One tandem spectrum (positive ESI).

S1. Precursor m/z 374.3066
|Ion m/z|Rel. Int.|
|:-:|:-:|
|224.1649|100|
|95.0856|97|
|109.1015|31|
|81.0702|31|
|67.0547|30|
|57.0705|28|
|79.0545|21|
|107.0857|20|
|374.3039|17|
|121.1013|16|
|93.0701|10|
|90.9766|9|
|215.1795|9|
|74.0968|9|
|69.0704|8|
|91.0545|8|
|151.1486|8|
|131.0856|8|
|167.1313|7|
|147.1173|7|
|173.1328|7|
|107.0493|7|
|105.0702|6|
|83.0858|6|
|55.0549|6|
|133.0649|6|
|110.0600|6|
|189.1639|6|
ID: Main product ions: 224.1649 C13H22NO2+, 95.0856 C7H11+. Level 4: C24H40NO2+. Retention 14.3 min.

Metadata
MS platform: Q-Exactive plus
Run type: standard
Dose: concentration level 1
Method: MS1 resolution 17K, TOP4
Material: NIH standard mixture
Study: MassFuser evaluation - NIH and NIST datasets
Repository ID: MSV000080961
